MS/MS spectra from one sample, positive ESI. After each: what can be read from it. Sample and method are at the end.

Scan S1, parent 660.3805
above 40% of base peak: m/z 215.1282 [C11H19O4+]
10-40%: m/z 103.0391 [C4H7O3+], 259.1543 [C13H23O5+]
below 10%: m/z 87.0443, 89.0598 [C4H9O2+], 97.1012 [C7H13+], 99.0441, 103.0754, 107.0858, 125.0962 [C8H13O+], 133.0861 [C6H13O3+], 147.0654, 197.1171, 303.1808 [C15H27O6+], 347.2067 [C17H31O7+], 391.2341, 579.3392, 660.3893
Call: Likely formula C29H54O15 ([M+NH4]+, ion C29H58NO15+). Class: Carboxylic acids and derivatives. (p = 0.99). Elutes at 6.9 min.
Candidates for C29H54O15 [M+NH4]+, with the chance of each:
  O=C(O)CCCCCCCC(=O)OCCOCCOCCOCCOCCOCCOCCOCCOCCOCC(=O)O (in silico) 0.22
  other 0.78

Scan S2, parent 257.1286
above 40% of base peak: m/z 228.0891 [C13H12N2O2+•], 229.1337 [C14H17N2O+ (CO lost)], 242.1052 [C14H14N2O2+•], 257.1289 [C15H17N2O2+ precursor]
10-40%: m/z 200.0943 [C12H12N2O+•], 201.1389 [C13H17N2+ (C2O2 lost)], 212.1073 [C14H14NO+ (CH3NO lost)], 229.0982 [C13H13N2O2+ (C2H4 lost)], 241.0974 [C14H13N2O2+ (CH4 lost)]
below 10%: m/z 83.0857 [C6H11+ (C9H6N2O2 lost)], 184.1122 [C13H14N+ (C2H3NO2 lost)], 197.0831 [C13H11NO+•], 213.0661 [C12H9N2O2+ (C3H8 lost)], 213.1015 [C13H13N2O+ (C2H4O lost)], 214.1072, 227.0818 [C13H11N2O2+ (C2H6 lost)], 239.1193, 240.1022 [C15H14NO2+ (NH3 lost)]
Call: Composition C15H17N2O2+; not identified further. (p = 1.00). Elutes at 7.3 min.

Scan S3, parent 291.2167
above 40% of base peak: m/z 125.0962 [C8H13O+ (C7H18O4 lost)], 229.1435 [C12H21O4+ (C3H10O lost)], 259.1544
10-40%: m/z 81.0701 [C6H9+], 97.1013 [C7H13+ (C8H18O5 lost)], 98.9842, 99.0805 [C6H11O+ (C9H20O4 lost)], 107.0856 [C8H11+ (C7H20O5 lost)], 115.0755 [C6H11O2+ (C9H20O3 lost)], 135.0806 [C9H11O+ (C6H20O4 lost)], 157.1224 [C9H17O2+ (C6H14O3 lost)], 171.1169, 203.1275 [C10H19O4+ (C5H12O lost)], 215.1271, 231.1378, 245.1540, 273.1483, 273.1842
Call: Composition C15H31O5+; not identified further. Another ion of the same compound would help confirm this. (p = 0.90). Elutes at 7.4 min.

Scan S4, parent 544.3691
above 40% of base peak: m/z 89.0597 [C4H9O2+], 183.1380 [C11H19O2+]
10-40%: m/z 121.1012 [C9H13+], 133.0859 [C6H13O3+], 139.1118 [C9H15O+], 201.1484 [C11H21O3+], 245.1748 [C13H25O4+], 509.3318 [C25H49O10+ (H2O + NH3 lost)]
below 10%: m/z 81.0700 [C6H9+], 87.0441, 93.0699 [C7H9+], 95.0855 [C7H11+], 97.0648 [C6H9O+], 157.1224 [C9H17O2+], 177.1122 [C8H17O4+], 199.1328 [C11H19O3+], 289.2009 [C15H29O5+], 333.2273
Call: Likely formula C25H50O11 ([M+NH4]+, ion C25H54NO11+). (p = 0.99). Elutes at 7.0 min.

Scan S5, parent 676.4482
above 40% of base peak: m/z 89.0599 [C4H9O2+], 156.1022 [C8H14NO2+], 183.1382 [C11H19O2+]
10-40%: m/z 121.1013 [C9H13+], 133.0860 [C6H13O3+], 139.1119 [C9H15O+], 157.1055, 201.1486 [C11H21O3+]
below 10%: m/z 81.0701 [C6H9+], 87.0442 [C4H7O2+], 93.0700 [C7H9+], 95.0856 [C7H11+], 97.0650 [C6H9O+], 177.1123 [C8H17O4+], 199.1328 [C11H19O3+], 245.1756 [C13H25O4+], 289.2014 [C15H29O5+], 658.4161
Call: Composition C31H66NO14+; not identified further. (p = 0.95). Elutes at 7.2 min.

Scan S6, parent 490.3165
above 40% of base peak: m/z 110.0965 [C7H12N+], 490.3165 [C28H44NO6+ precursor]
10-40%: m/z 472.3062 [C28H42NO5+ (H2O lost)]
below 10%: m/z 81.0337, 81.0701, 82.0653, 91.0542, 93.0700 [C7H9+], 95.0492, 95.0856, 104.1070 [C5H14NO+], 109.0649, 135.0805, 150.1278, 416.3162 [C26H42NO3+ (C2H2O3 lost)], 444.3103, 454.2954, 462.3207
Call: Composition C28H44NO6+; not identified further. (p = 1.00). Elutes at 7.2 min.

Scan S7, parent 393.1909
above 40% of base peak: m/z 375.1801 [C21H27O6+ (H2O lost)], 393.1903 [C21H29O7+ precursor]
10-40%: m/z 93.0699 [C7H9+], 95.0856 [C7H11+], 107.0857 [C8H11+], 109.0648 [C7H9O+], 119.0857 [C9H11+], 133.1012 [C10H13+], 157.1014 [C12H13+], 161.0962 [C11H13O+], 173.0964 [C12H13O+], 187.1117 [C13H15O+], 269.1539 [C18H21O2+ (C3H8O5 lost)], 311.1643 [C20H23O3+ (CH6O4 lost)], 315.1593 [C19H23O4+ (C2H6O3 lost)], 329.1750 [C20H25O4+ (CH2O2 + H2O lost)], 347.1863 [C20H27O5+ (CH2O2 lost)], 357.1693 [C21H25O5+ (2 H2O lost)]
Call: Likely formula C21H28O7 ([M+H]+, ion C21H29O7+). (p = 0.86). Elutes at 7.3 min.

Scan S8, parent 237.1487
above 40% of base peak: m/z 137.0962 [C9H13O+ (C5H8O2 lost)], 179.1068 [C11H15O2+ (C3H6O lost)]
10-40%: m/z 219.1382 [C14H19O2+ (H2O lost)], 237.1483 [C14H21O3+ precursor]
below 10%: m/z 107.0856 [C8H11+ (C6H10O3 lost)], 119.0857 [C9H11+ (C5H10O3 lost)], 121.1012 [C9H13+ (C5H8O3 lost)], 131.0856 [C10H11+ (C4H10O3 lost)], 133.1012 [C10H13+ (C4H8O3 lost)], 135.0806 [C9H11O+ (C5H10O2 lost)], 149.0963 [C10H13O+ (C4H8O2 lost)], 159.1169 [C12H15+ (C2H6O3 lost)], 161.0962 [C11H13O+ (C3H8O2 lost)], 173.1326 [C13H17+ (CH2O2 + H2O lost)], 177.0912 [C11H13O2+ (C3H8O lost)], 177.1274 [C12H17O+ (C2H4O2 lost)], 191.1067 [C12H15O2+ (C2H6O lost)], 191.1431 [C13H19O+ (CH2O2 lost)]
Call: Likely formula C14H20O3 ([M+H]+, ion C14H21O3+). (p = 0.85). Elutes at 7.2 min.

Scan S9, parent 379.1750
above 40% of base peak: m/z 315.1592 [C19H23O4+ (CH2O2 + H2O lost)], 361.1649 [C20H25O6+ (H2O lost)], 379.1741 [C20H27O7+ precursor]
10-40%: m/z 107.0856 [C8H11+], 119.0856 [C9H11+], 123.0805 [C8H11O+], 145.1012 [C11H13+], 159.1168 [C12H15+], 161.0962 [C11H13O+], 255.1384 [C17H19O2+ (C3H8O5 lost)], 269.1537 [C18H21O2+ (C2H6O5 lost)], 273.1487 [C17H21O3+ (C3H6O4 lost)], 297.1488 [C19H21O3+ (CH6O4 lost)], 301.1437 [C18H21O4+ (C2H6O3 lost)], 333.1701 [C19H25O5+ (CH2O2 lost)], 343.1541 [C20H23O5+ (2 H2O lost)], 343.1910, 361.2026
Call: Likely formula C20H26O7 ([M+H]+, ion C20H27O7+). (p = 0.96). Elutes at 7.0 min.

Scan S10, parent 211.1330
above 40% of base peak: m/z 151.1118 [C10H15O+ (C2H4O2 lost)]
10-40%: m/z 119.0856 [C9H11+ (C3H8O3 lost)], 123.0805 [C8H11O+ (C4H8O2 lost)], 123.1168 [C9H15+ (C3H4O3 lost)], 147.1169 [C11H15+ (CH2O2 + H2O lost)], 175.1118 [C12H15O+ (2 H2O lost)], 193.1224 [C12H17O2+ (H2O lost)]
below 10%: m/z 81.0700, 107.0856 [C8H11+ (C4H8O3 lost)], 109.0648 [C7H9O+ (C5H10O2 lost)], 109.1012 [C8H13+ (C4H6O3 lost)], 113.0598, 115.0754 [C6H11O2+ (C6H8O lost)], 121.1012 [C9H13+ (C3H6O3 lost)], 133.1012 [C10H13+ (C2H6O3 lost)], 151.0764, 165.1275 [C11H17O+ (CH2O2 lost)], 211.1324 [C12H19O3+ precursor]
Call: Likely formula C12H18O3 ([M+H]+, ion C12H19O3+). (p = 0.86). Elutes at 7.0 min.

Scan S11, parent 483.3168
above 40% of base peak: m/z 183.1382 [C11H19O2+]
10-40%: m/z 81.0701 [C6H9+], 89.0598 [C4H9O2+], 93.0700 [C7H9+], 95.0856 [C7H11+], 121.1013 [C9H13+], 133.0861 [C6H13O3+], 139.1119 [C9H15O+], 201.1482 [C11H21O3+], 245.1747 [C13H25O4+]
below 10%: m/z 97.0650 [C6H9O+], 99.0443 [C5H7O2+], 107.0857 [C8H11+], 109.0649 [C7H9O+], 123.0804 [C8H11O+], 133.1010 [C10H13+], 161.0963 [C11H13O+], 289.2016 [C15H29O5+ (C8H18O5 lost)]
Call: Likely formula C23H46O10 ([M+H]+, ion C23H47O10+). (p = 0.96). Elutes at 6.9 min.

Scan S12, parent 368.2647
above 40% of base peak: m/z 89.0598 [C4H9O2+], 97.1013 [C7H13+], 125.0962 [C8H13O+], 169.1224 [C10H17O2+ (C7H21NO5 lost)], 319.2117 [C16H31O6+ (CH7NO lost)]
10-40%: m/z 83.0857 [C6H11+], 107.0856 [C8H11+], 133.0860 [C6H13O3+], 143.1068 [C8H15O2+], 157.1225 [C9H17O2+], 187.1330 [C10H19O3+ (C7H19NO4 lost)], 195.1228 [C8H19O5+ (C9H19NO2 lost)], 231.1591, 333.1697, 351.2380 [C17H35O7+ (NH3 lost)]
below 10%: m/z 81.0701 [C6H9+], 287.1644, 351.1805
Call: Likely formula C17H34O7 ([M+NH4]+, ion C17H38NO7+). (p = 1.00). Elutes at 7.3 min.

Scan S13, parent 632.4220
above 40% of base peak: m/z 89.0598 [C4H9O2+], 139.1119 [C9H15O+], 183.1382 [C11H19O2+]
10-40%: m/z 81.0701 [C6H9+], 93.0700 [C7H9+], 121.1013 [C9H13+], 133.0860 [C6H13O3+], 177.1123 [C8H17O4+], 201.1486 [C11H21O3+], 245.1750 [C13H25O4+]
below 10%: m/z 87.0442 [C4H7O2+], 95.0856 [C7H11+], 97.0650 [C6H9O+], 99.0441 [C5H7O2+], 157.1225 [C9H17O2+], 199.1330 [C11H19O3+], 289.2013 [C15H29O5+], 597.3855 [C29H57O12+ (H2O + NH3 lost)]
Call: Likely formula C29H58O13 ([M+NH4]+, ion C29H62NO13+). (p = 0.98). Elutes at 7.1 min.

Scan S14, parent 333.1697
above 40% of base peak: m/z 269.1539 [C18H21O2+ (CH2O2 + H2O lost)], 287.1643 [C18H23O3+ (CH2O2 lost)], 315.1592 [C19H23O4+ (H2O lost)], 333.1693 [C19H25O5+ precursor]
10-40%: m/z 85.0650 [C5H9O+], 107.0856 [C8H11+], 145.1013 [C11H13+ (C8H12O5 lost)], 157.1013 [C12H13+ (C7H12O5 lost)], 171.1169 [C13H15+ (C6H10O5 lost)], 185.1324 [C14H17+ (C5H8O5 lost)], 217.0861 [C13H13O3+ (C6H12O2 lost)], 227.1431 [C16H19O+ (C3H6O4 lost)], 241.1590 [C17H21O+ (C2H4O4 lost)], 245.1539 [C16H21O2+ (C3H4O3 lost)], 255.1380 [C17H19O2+ (C2H6O3 lost)], 273.1488 [C17H21O3+ (C2H4O2 lost)], 297.1490 [C19H21O3+ (2 H2O lost)], 315.1956
Call: Composition C19H25O5+; not identified further. (p = 1.00). Elutes at 7.0 min.

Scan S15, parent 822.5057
above 40% of base peak: m/z 215.1280 [C11H19O4+]
10-40%: m/z 89.0598 [C4H9O2+], 133.0860 [C6H13O3+], 259.1542 [C13H23O5+], 303.1803 [C15H27O6+]
below 10%: m/z 83.0857, 87.0441 [C4H7O2+], 97.1012 [C7H13+], 99.0440, 107.0856, 125.0962 [C8H13O+], 131.0704, 177.1122 [C8H17O4+], 189.1121, 197.1173, 241.1436 [C13H21O4+], 347.2068 [C17H31O7+], 391.2329
Call: Likely formula C37H72O18 ([M+NH4]+, ion C37H76NO18+). (p = 0.95). Elutes at 7.1 min.
Candidates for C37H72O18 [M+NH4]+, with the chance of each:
  O=C(O)CCCCCCCC(=O)OCCOCCOCCOCCOCCOCCOCCOCCOCCOCCOCCOCCOCCOCCO (in silico) 0.17
  other 0.83

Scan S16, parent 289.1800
above 40% of base peak: m/z 231.1382 [C15H19O2+ (C3H6O lost)], 271.1695 [C18H23O2+ (H2O lost)], 289.1809 [C18H25O3+ precursor]
10-40%: m/z 85.0649 [C5H9O+], 135.0804 [C9H11O+ (C9H14O2 lost)], 147.0918, 163.1119 [C11H15O+ (C7H10O2 lost)], 171.1169 [C13H15+ (C5H10O3 lost)], 173.0965 [C12H13O+ (C6H12O2 lost)], 185.1326 [C14H17+ (C4H8O3 lost)], 187.1119 [C13H15O+ (C5H10O2 lost)], 189.1275 [C13H17O+ (C5H8O2 lost)], 201.1275 [C14H17O+ (C4H8O2 lost)], 205.1225 [C13H17O2+ (C5H8O lost)], 213.1276 [C15H17O+ (C3H8O2 lost)], 219.1380 [C14H19O2+ (C4H6O lost)], 229.1564, 243.1747 [C17H23O+ (CH2O2 lost)]
Call: Composition C18H25O3+; not identified further. (p = 1.00). Elutes at 7.2 min.

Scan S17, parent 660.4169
above 40% of base peak: m/z 229.1437 [C12H21O4+]
10-40%: m/z 89.0598 [C4H9O2+], 133.0860 [C6H13O3+], 273.1698 [C14H25O5+], 317.1961 [C16H29O6+]
below 10%: m/z 81.0701, 87.0442, 93.0700, 97.0650, 121.1013 [C9H13+], 139.1118 [C9H15O+], 177.1121, 211.1326, 226.1805, 255.1590, 361.2221 [C18H33O7+], 405.2488, 625.3788
Call: Likely formula C30H58O14 ([M+NH4]+, ion C30H62NO14+). (p = 0.99). Elutes at 7.4 min.
Candidates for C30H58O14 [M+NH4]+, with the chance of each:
  O=C(CCCCCCCCC(=O)OCCOCCOCCOCCOCCO)OCCOCCOCCOCCOCCO (in silico) 0.11
  O=C(O)CCCCCCCCC(=O)OCCOCCOCCOCCOCCOCCOCCOCCOCCOCCO (in silico) 0.05
  other 0.84

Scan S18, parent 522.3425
above 40% of base peak: m/z 110.0965 [C7H12N+], 522.3436 [C29H48NO7+ precursor]
10-40%: m/z 434.3268 [C26H44NO4+ (C3H4O3 lost)], 504.3333 [C29H46NO6+ (H2O lost)]
below 10%: m/z 81.0700 [C6H9+], 93.0700 [C7H9+], 95.0493 [C6H7O+], 95.0856, 105.0703, 107.0859 [C8H11+], 109.0650 [C7H9O+], 119.0855, 123.0807, 135.0803 [C9H11O+], 165.0912, 171.1167, 416.3160 [C26H42NO3+ (C3H6O4 lost)], 486.3223 [C29H44NO5+ (2 H2O lost)]
Call: Composition C29H48NO7+; not identified further. (p = 0.99). Elutes at 7.1 min.

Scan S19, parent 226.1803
above 40% of base peak: m/z 180.1747 [C12H22N+ (CH2O2 lost)], 226.1803 [C13H24NO2+ precursor]
10-40%: m/z 81.0700 [C6H9+ (C7H15NO2 lost)], 83.0856 [C6H11+ (C7H13NO2 lost)], 93.0699 [C7H9+ (C6H15NO2 lost)], 95.0855 [C7H11+ (C6H13NO2 lost)], 97.1012 [C7H13+ (C6H11NO2 lost)], 107.0855 [C8H11+ (C5H13NO2 lost)], 121.1012 [C9H13+ (C4H11NO2 lost)], 163.1481 [C12H19+ (CH5NO2 lost)], 181.1586 [C12H21O+ (CH3NO lost)]
below 10%: m/z 79.0544 [C6H7+ (C7H17NO2 lost)], 97.0648 [C6H9O+ (C7H15NO lost)], 111.0804 [C7H11O+ (C6H13NO lost)], 124.1121 [C8H14N+ (C5H10O2 lost)], 173.1325 [C13H17+ (2 H2O + NH3 lost)], 198.1852, 208.1695 [C13H22NO+ (H2O lost)]
Call: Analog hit: Brassylic acid | O=C(O)CCCCCCCCCCCC(=O)O | [M+H-H2O]+ | delta -0.9840 | +HN -O. That gives C13H24NO2+. Suggests O replaced by NH (such as acid to amide). Treat the relationship as a lead only. Elutes at 7.4 min.

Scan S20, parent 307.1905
above 40% of base peak: m/z 151.0754 [C9H11O2+ (C9H16O2 lost)], 207.1380 [C13H19O2+ (C5H8O2 lost)], 307.1905 [C18H27O4+ precursor]
10-40%: m/z 109.0648 [C7H9O+ (C11H18O3 lost)], 119.0856 [C9H11+ (C9H16O4 lost)], 123.0805 [C8H11O+ (C10H16O3 lost)], 145.1012 [C11H13+ (C7H14O4 lost)], 159.1170 [C12H15+ (C6H12O4 lost)], 187.1119 [C13H15O+ (C5H12O3 lost)], 189.1274 [C13H17O+ (C5H10O3 lost)], 231.1381 [C15H19O2+ (C3H8O2 lost)], 243.1380 [C16H19O2+ (C2H8O2 lost)], 247.1323 [C15H19O3+ (C3H8O lost)], 249.1486 [C15H21O3+ (C3H6O lost)], 261.1488 [C16H21O3+ (C2H6O lost)], 271.1693 [C18H23O2+ (2 H2O lost)], 289.1439, 289.1800 [C18H25O3+ (H2O lost)]
Call: Composition C18H27O4+; not identified further. (p = 1.00). Elutes at 7.1 min.

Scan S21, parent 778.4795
above 40% of base peak: m/z 215.1281 [C11H19O4+]
10-40%: m/z 89.0598 [C4H9O2+], 133.0860 [C6H13O3+], 259.1542 [C13H23O5+], 303.1805 [C15H27O6+]
below 10%: m/z 83.0857, 87.0442 [C4H7O2+], 97.1013 [C7H13+], 99.0441, 107.0856, 125.0962 [C8H13O+], 131.0705, 177.1123 [C8H17O4+], 189.1124, 197.1172, 241.1436, 347.2070 [C17H31O7+], 391.2326
Call: Likely formula C35H68O17 ([M+NH4]+, ion C35H72NO17+). (p = 0.99). Elutes at 7.0 min.
Candidates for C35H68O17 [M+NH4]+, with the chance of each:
  O=C(O)CCCCCCCC(=O)OCCOCCOCCOCCOCCOCCOCCOCCOCCOCCOCCOCCOCCO (in silico) 0.22
  other 0.78

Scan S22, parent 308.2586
above 40% of base peak: m/z 104.0706 [C4H10NO2+], 116.0707 [C5H10NO2+ (C14H24 lost)], 170.1176 [C9H16NO2+ (C10H18 lost)], 172.1333 [C9H18NO2+ (C10H16 lost)], 240.1960 [C14H26NO2+ (C5H8 lost)], 308.2587 [C19H34NO2+ precursor]
10-40%: m/z 87.0442 [C4H7O2+], 98.0601 [C5H8NO+], 102.0550 [C4H8NO2+], 184.1333 [C10H18NO2+ (C9H16 lost)], 238.1804 [C14H24NO2+ (C5H10 lost)]
below 10%: m/z 84.0445, 84.0809 [C5H10N+], 86.0601 [C4H8NO+], 152.1071 [C9H14NO+ (C10H20O lost)], 166.1591 [C11H20N+ (C8H14O2 lost)], 290.1811, 291.1591
Call: Composition C19H34NO2+; not identified further. (p = 1.00). Elutes at 7.2 min.

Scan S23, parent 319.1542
above 40% of base peak: m/z 245.0811 [C14H13O4+ (C4H10O lost)], 301.1440 [C18H21O4+ (H2O lost)], 301.1801, 319.1538 [C18H23O5+ precursor]
10-40%: m/z 145.1014 [C11H13+ (C7H10O5 lost)], 157.1014 [C12H13+ (C6H10O5 lost)], 171.1170 [C13H15+ (C5H8O5 lost)], 185.1325 [C14H17+ (C4H6O5 lost)], 191.0704 [C11H11O3+ (C7H12O2 lost)], 213.1275 [C15H17O+ (C3H6O4 lost)], 227.1433 [C16H19O+ (C2H4O4 lost)], 241.1225 [C16H17O2+ (C2H6O3 lost)], 255.1383 [C17H19O2+ (CH2O2 + H2O lost)], 259.1334 [C16H19O3+ (C2H4O2 lost)], 273.1488 [C17H21O3+ (CH2O2 lost)], 273.1849, 283.1332 [C18H19O3+ (2 H2O lost)], 283.1694
Call: Composition C18H23O5+; not identified further. (p = 1.00). Elutes at 7.0 min.

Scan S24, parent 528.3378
above 40% of base peak: m/z 229.1438 [C12H21O4+]
10-40%: m/z 89.0598 [C4H9O2+], 273.1701 [C14H25O5+]
below 10%: m/z 81.0701, 93.0698, 95.0857, 99.0443, 105.0697, 107.0857, 121.1012 [C9H13+], 133.0860 [C6H13O3+], 139.1117 [C9H15O+], 149.0961, 211.1319, 317.1969, 361.2225, 405.2473, 493.3012 [C24H45O10+ (H2O + NH3 lost)]
Call: Likely formula C24H46O11 ([M+NH4]+, ion C24H50NO11+). (p = 0.93). Elutes at 7.2 min.

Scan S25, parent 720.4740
above 40% of base peak: m/z 89.0598 [C4H9O2+], 133.0860 [C6H13O3+], 139.1119 [C9H15O+], 183.1381 [C11H19O2+]
10-40%: m/z 81.0701 [C6H9+], 87.0442 [C4H7O2+], 93.0700 [C7H9+], 121.1012 [C9H13+], 177.1122 [C8H17O4+], 201.1487 [C11H21O3+], 245.1750 [C13H25O4+], 289.2016 [C15H29O5+]
below 10%: m/z 95.0855 [C7H11+], 97.0649 [C6H9O+], 117.0914 [C6H13O2+], 131.0703 [C6H11O3+], 157.1224 [C9H17O2+], 199.1330 [C11H19O3+]
Call: Likely formula C33H66O15 ([M+NH4]+, ion C33H70NO15+). (p = 0.94). Elutes at 7.3 min.

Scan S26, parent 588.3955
above 40% of base peak: m/z 89.0598 [C4H9O2+], 139.1118 [C9H15O+], 183.1381 [C11H19O2+]
10-40%: m/z 121.1012 [C9H13+], 133.0860 [C6H13O3+], 201.1486 [C11H21O3+], 245.1749 [C13H25O4+]
below 10%: m/z 81.0700 [C6H9+], 87.0442 [C4H7O2+], 93.0699 [C7H9+], 95.0856 [C7H11+], 97.0649 [C6H9O+], 99.0441 [C5H7O2+], 157.1224 [C9H17O2+], 177.1122 [C8H17O4+], 199.1328 [C11H19O3+], 289.2011 [C15H29O5+], 553.3583 [C27H53O11+ (H2O + NH3 lost)]
Call: Likely formula C27H54O12 ([M+NH4]+, ion C27H58NO12+). (p = 0.99). Elutes at 7.1 min.

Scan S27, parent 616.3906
above 40% of base peak: m/z 229.1438 [C12H21O4+]
10-40%: m/z 89.0598 [C4H9O2+], 133.0861 [C6H13O3+], 273.1700 [C14H25O5+], 317.1963 [C16H29O6+]
below 10%: m/z 81.0701, 87.0443, 93.0701, 95.0857, 121.1013 [C9H13+], 139.1118 [C9H15O+], 177.1120, 203.1275, 211.1328, 255.1599, 361.2218, 405.2492, 581.3540 [C28H53O12+ (H2O + NH3 lost)]
Call: Likely formula C28H54O13 ([M+NH4]+, ion C28H58NO13+). (p = 0.97). Elutes at 7.3 min.
Candidates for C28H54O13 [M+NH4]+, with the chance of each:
  O=C(CCCCCCCCC(=O)OCCOCCOCCOCCOCCO)OCCOCCOCCOCCO (in silico) 0.09
  O=C(O)CCCCCCCCC(=O)OCCOCCOCCOCCOCCOCCOCCOCCOCCO (in silico) 0.07
  other 0.84

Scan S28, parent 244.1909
above 40% of base peak: m/z 226.1801 [C13H24NO2+ (H2O lost)]
10-40%: m/z 163.1480 [C12H19+ (CH7NO3 lost)], 180.1745 [C12H22N+ (CH2O2 + H2O lost)]
below 10%: m/z 81.0700 [C6H9+ (C7H17NO3 lost)], 83.0856 [C6H11+ (C7H15NO3 lost)], 93.0698, 95.0855 [C7H11+ (C6H15NO3 lost)], 97.0648, 97.1011 [C7H13+ (C6H13NO3 lost)], 107.0855 [C8H11+ (C5H15NO3 lost)], 111.0804, 121.1011 [C9H13+ (C4H13NO3 lost)], 124.1120, 138.1276, 173.1324 [C13H17+ (H9NO3 lost)], 181.1585 [C12H21O+ (CH5NO2 lost)], 198.1851 [C12H24NO+ (CH2O2 lost)], 208.1694 [C13H22NO+ (2 H2O lost)]
Call: Likely formula C13H25NO3 ([M+H]+, ion C13H26NO3+). Class: Fatty Acyls. (p = 0.99). Elutes at 7.4 min.
Candidates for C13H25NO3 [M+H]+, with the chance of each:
  13-amino-13-oxotridecanoic acid, NC(=O)CCCCCCCCCCCC(=O)O (in silico) 0.21
  other 0.79

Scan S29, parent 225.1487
above 40% of base peak: m/z 109.1012 [C8H13+ (C5H8O3 lost)]
10-40%: m/z 95.0856 [C7H11+ (C6H10O3 lost)], 107.0856 [C8H11+ (C5H10O3 lost)], 119.0855 [C9H11+ (C4H10O3 lost)], 121.1012 [C9H13+ (C4H8O3 lost)], 132.0444, 147.1169 [C11H15+ (C2H6O3 lost)], 149.0962 [C10H13O+ (C3H8O2 lost)], 161.1326 [C12H17+ (CH2O2 + H2O lost)], 165.0911 [C10H13O2+ (C3H8O lost)], 165.1275 [C11H17O+ (C2H4O2 lost)], 189.1274 [C13H17O+ (2 H2O lost)], 207.1380 [C13H19O2+ (H2O lost)], 225.1483 [C13H21O3+ precursor]
below 10%: m/z 85.0649 [C5H9O+ (C8H12O2 lost)], 99.0441 [C5H7O2+ (C8H14O lost)], 123.0804 [C8H11O+ (C5H10O2 lost)], 137.0961 [C9H13O+ (C4H8O2 lost)]
Call: Likely formula C13H20O3 ([M+H]+, ion C13H21O3+). (p = 0.90). Elutes at 7.1 min.

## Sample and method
Source given for the study: environmental samples
MS platform: Q Exactive
Material: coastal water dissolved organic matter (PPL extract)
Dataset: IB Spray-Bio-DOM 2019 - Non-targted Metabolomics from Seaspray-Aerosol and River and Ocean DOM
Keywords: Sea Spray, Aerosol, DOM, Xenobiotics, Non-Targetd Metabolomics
